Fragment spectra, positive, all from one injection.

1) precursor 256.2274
81.0701; 704 (C6H9+)
83.0858; 510 (C6H11+)
95.0857; 999 (C7H11+)
97.1013; 669 (C7H13+)
109.1014; 538 (C8H13+)
111.1170; 335 (C8H15+)
121.1013; 397 (C9H13+)
203.1797; 663 (C15H23+)
221.1904; 366 (C15H25O+)
256.2282; 350 (C15H30NO2+ (precursor))
Identity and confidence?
Composition C15H30NO2+; not identified further. Estimated probability 0.99. It comes off at 11.8 min.

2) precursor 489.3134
265.0627; 448 (C13H14O4P+)
321.1254; 574 (C17H22O4P+)
377.1880; 999 (C21H30O4P+)
433.2509; 315 (C25H38O4P+)
489.3100; 39 (C29H46O4P+ (precursor))
What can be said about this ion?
Ion C29H46O4P+, likely [M+H]+ of C29H45O4P; structure open. Estimated probability 0.95. It comes off at 12.1 min.
Chance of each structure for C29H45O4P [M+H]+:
0.30 bis(2,4-ditert-butylphenyl) methyl phosphate, COP(=O)(Oc1ccc(C(C)(C)C)cc1C(C)(C)C)Oc1ccc(C(C)(C)C)cc1C(C)(C)C
0.08 Cc1cc(C(C)(C)C)c(OP(=O)(O)Oc2ccc(C(C)(C)C)cc2C(C)(C)C)c(C(C)(C)C)c1 (in silico)
0.62 not listed

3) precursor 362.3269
87.0442; 999 (C4H7O2+)
105.0546; 81 (C4H9O3+)
111.1169; 262 (C8H15+)
127.1119; 103 (C8H15O+)
129.1275; 240 (C8H17O+)
171.1381; 39
217.1801; 73 (C12H25O3+)
227.2010; 79
233.1749; 61 (C12H25O4+)
345.3001; 27
What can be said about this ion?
Ion C20H44NO4+, likely [M+NH4]+ of C20H40O4; structure open. Estimated probability 0.94. It comes off at 11.7 min.

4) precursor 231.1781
77.0058; 56 (C2H5OS+)
81.0702; 52 (C6H9+)
83.0857; 110 (C6H11+)
87.0264; 56 (C4H7S+)
91.0214; 36 (C3H7OS+)
95.0856; 55 (C7H11+)
97.1013; 107 (C7H13+)
111.1169; 41 (C8H15+)
115.0577; 36 (C6H11S+)
231.1780; 999 (C13H27OS+ (precursor))
What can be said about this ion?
Ion C13H27OS+, likely [M+H]+ of C13H26OS; structure open. Estimated probability 0.95. It comes off at 11.8 min.

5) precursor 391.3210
81.0701; 719 (C6H9+)
95.0857; 371 (C7H11+)
137.1326; 599 (C10H17+)
145.1015; 181 (C11H13+)
149.0235; 357
161.1327; 429 (C12H17+)
201.1640; 999 (C15H21+)
219.1746; 973 (C15H23O+)
237.1853; 481 (C15H25O2+)
255.1956; 231 (C15H27O3+)
What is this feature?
Composition C25H43O3+; not identified further. Estimated probability 0.97. It comes off at 11.8 min.

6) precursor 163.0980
81.0450; 304 (C4H5N2+)
82.0528; 306
95.0605; 98 (C5H7N2+)
97.0761; 162 (C5H9N2+)
121.0763; 37
122.0714; 999 (C6H8N3+)
123.0792; 320 (C6H9N3+•)
136.0871; 419 (C7H10N3+)
140.0820; 137
163.0980; 871 (C8H11N4+ (precursor))
What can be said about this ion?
Composition C8H11N4+; not identified further. Estimated probability 1.00. It comes off at 11.7 min.

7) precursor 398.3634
86.0602; 742 (C4H8NO+)
88.0757; 210 (C4H10NO+)
98.0966; 65 (C6H12N+)
104.0707; 91 (C4H10NO2+)
160.1334; 999 (C8H18NO2+)
280.2643; 113 (C18H34NO+)
282.2807; 174
324.2899; 84 (C20H38NO2+)
357.1474; 134
398.3655; 460 (C24H48NO3+ (precursor))
What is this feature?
Composition C24H48NO3+; not identified further. Estimated probability 0.99. It comes off at 12.1 min.

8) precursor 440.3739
81.0701; 370 (C6H9+)
95.0856; 177 (C7H11+)
137.1326; 434 (C10H17+)
145.1013; 161 (C11H13+)
161.1327; 475 (C12H17+)
201.1640; 999 (C15H21+)
219.1747; 988 (C15H23O+)
237.1852; 706 (C15H25O2+)
255.1958; 171 (C15H27O3+)
391.3212; 232 (C25H43O3+)
Identity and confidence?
Composition C26H50NO4+; not identified further. Estimated probability 0.91. It comes off at 11.8 min.

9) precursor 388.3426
81.0701; 230 (C6H9+)
87.0442; 999 (C4H7O2+)
95.0857; 59 (C7H11+)
105.0548; 133 (C4H9O3+)
137.1326; 108 (C10H17+)
155.1432; 54 (C10H19O+)
161.1327; 68 (C12H17+)
217.1802; 184 (C12H25O3+)
Best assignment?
Composition C22H46NO4+; not identified further. Estimated probability 0.95. It comes off at 11.9 min.

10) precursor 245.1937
77.0060; 43 (C2H5OS+)
81.0702; 53 (C6H9+)
83.0858; 133 (C6H11+)
87.0265; 72 (C4H7S+)
95.0857; 56 (C7H11+)
97.1013; 124 (C7H13+)
101.0421; 42 (C5H9S+)
109.1013; 43 (C8H13+)
115.0576; 42 (C6H11S+)
245.1936; 999 (C14H29OS+ (precursor))
Annotation?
Ion C14H29OS+, likely [M+H]+ of C14H28OS; structure open. Estimated probability 0.90. It comes off at 12.1 min.

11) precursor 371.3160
83.0493; 109 (C5H7O+)
91.0575; 114
101.0598; 678 (C5H9O2+)
111.0442; 787 (C6H7O2+)
129.0547; 990 (C6H9O3+)
147.0653; 999 (C6H11O4+)
268.9788; 34
285.0100; 125
303.0241; 29
355.0714; 39
Annotation?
Tentative: Di(2-ethylhexyl) adipate (C22H42O4, [M+H]+), CCCCC(CC)COC(=O)CCCCC(=O)OCC(CC)CCCC, or a close isomer. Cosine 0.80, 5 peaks. It comes off at 12.0 min.

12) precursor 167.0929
109.0761; 26
125.0823; 999 (C5H9N4+)
150.1027; 44
167.0929; 116 (C7H11N4O+ (precursor))
Annotation?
Ion C7H11N4O+, likely [M+H]+ of C7H10N4O; structure open. Class: Organonitrogen compounds. Estimated probability 0.94. It comes off at 11.9 min.
Chance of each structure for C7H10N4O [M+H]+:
0.06 CC(=O)Nc1nc(C)nc(C)n1 (in silico)
0.05 CC(=O)Nc1nnc(C)c(C)n1 (in silico)
0.04 N-[6-(methylamino)pyrimidin-4-yl]acetamide, CNc1cc(NC(C)=O)ncn1
0.85 not listed

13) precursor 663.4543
327.0783; 222
383.1408; 348 (C22H24O4P+)
439.2039; 478 (C26H32O4P+)
495.2664; 999 (C30H40O4P+)
551.3289; 578 (C34H48O4P+)
607.3923; 367 (C38H56O4P+)
663.4525; 67 (C42H64O4P+ (precursor))
Identity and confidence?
[M+H]+, C42H63O4P, CC(C)(C)c1ccc(OP(=O)(Oc2ccc(C(C)(C)C)cc2C(C)(C)C)Oc2ccc(C(C)(C)C)cc2C(C)(C)C)c(C(C)(C)C)c1, Tris(2,4-di-tert-butylphenyl)phosphate [level 2]. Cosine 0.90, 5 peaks. It comes off at 11.7 min.

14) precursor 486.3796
81.0701; 155 (C6H9+)
95.0856; 188 (C7H11+)
113.0598; 559 (C6H9O2+)
135.1169; 384 (C10H15+)
153.1276; 878 (C10H17O+)
171.1381; 725 (C10H19O2+)
237.1853; 232 (C15H25O2+)
265.1801; 153 (C16H25O3+)
283.1908; 999 (C16H27O4+)
315.2169; 717 (C17H31O5+)
What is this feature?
Composition C27H52NO6+; not identified further. Estimated probability 0.91. It comes off at 11.8 min.

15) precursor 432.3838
81.0702; 283 (C6H9+)
83.0857; 211 (C6H11+)
93.0700; 999 (C7H9+)
95.0857; 299 (C7H11+)
133.1013; 936 (C10H13+)
151.1119; 508 (C10H15O+)
168.1385; 447 (C10H18NO+)
319.2993; 292 (C22H39O+)
336.3260; 462 (C22H42NO+)
368.3528; 352 (C23H46NO2+)
What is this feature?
Tentative composition C28H50NO2+. Estimated probability 0.88. It comes off at 11.9 min.

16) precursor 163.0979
81.0450; 307 (C4H5N2+)
82.0528; 321
95.0605; 102 (C5H7N2+)
97.0762; 171 (C5H9N2+)
121.0762; 40 (C7H9N2+)
122.0714; 999 (C6H8N3+)
123.0792; 316 (C6H9N3+•)
136.0871; 462 (C7H10N3+)
140.0819; 136
163.0980; 914 (C8H11N4+ (precursor))
Annotation?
Composition C8H11N4+; not identified further. Estimated probability 1.00. It comes off at 12.1 min.

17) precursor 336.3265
81.0701; 933 (C6H9+)
83.0858; 536 (C6H11+)
95.0856; 999 (C7H11+)
97.1014; 504 (C7H13+)
109.1013; 597 (C8H13+)
121.1013; 351 (C9H13+)
123.1169; 330 (C9H15+)
301.2894; 454 (C22H37+)
319.2997; 737 (C22H39O+)
336.3262; 358 (C22H42NO+ (precursor))
What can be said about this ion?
Ion C22H42NO+, likely [M+H]+ of C22H41NO; structure open. Estimated probability 0.95. It comes off at 11.8 min.

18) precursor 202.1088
79.0293; 102 (C4H3N2+)
93.0448; 95 (C5H5N2+)
120.0558; 206 (C6H6N3+)
121.0637; 55
134.0713; 75 (C7H8N3+)
136.0869; 32
161.0823; 999 (C8H9N4+)
175.0977; 48 (C9H11N4+)
179.0929; 174
202.1087; 368 (C10H12N5+ (precursor))
Identity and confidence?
Composition C10H12N5+; not identified further. Estimated probability 0.99. It comes off at 11.6 min.

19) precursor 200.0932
109.0398; 242
118.0401; 517 (C6H4N3+)
132.0558; 143 (C7H6N3+)
133.0637; 216 (C7H7N3+•)
136.0507; 661
159.0668; 806 (C8H7N4+)
160.0746; 999 (C8H8N4+•)
173.0826; 139 (C9H9N4+)
177.0774; 73
200.0930; 839 (C10H10N5+ (precursor))
Identity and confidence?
Composition C10H10N5+; not identified further. Estimated probability 0.93. It comes off at 12.0 min.

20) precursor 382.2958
81.0701; 87 (C6H9+)
84.0810; 277 (C5H10N+)
95.0856; 23
112.0759; 23
128.0707; 999 (C6H10NO2+)
128.1071; 349 (C7H14NO+)
137.1326; 33
172.0970; 911 (C8H14NO3+)
184.1334; 196 (C10H18NO2+)
228.1597; 589 (C12H22NO3+)
What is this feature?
Tentative composition C22H40NO4+. Estimated probability 0.85. It comes off at 11.6 min.

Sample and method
Source given for the study: environmental samples
Acquired on: Q Exactive
Study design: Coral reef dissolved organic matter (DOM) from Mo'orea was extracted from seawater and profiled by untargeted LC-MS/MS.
Setting: coral reef, Mo'orea
Material: seawater DOM (PPL extract)
Method: Q Exactive LC-MS/MS, PPL extract
Data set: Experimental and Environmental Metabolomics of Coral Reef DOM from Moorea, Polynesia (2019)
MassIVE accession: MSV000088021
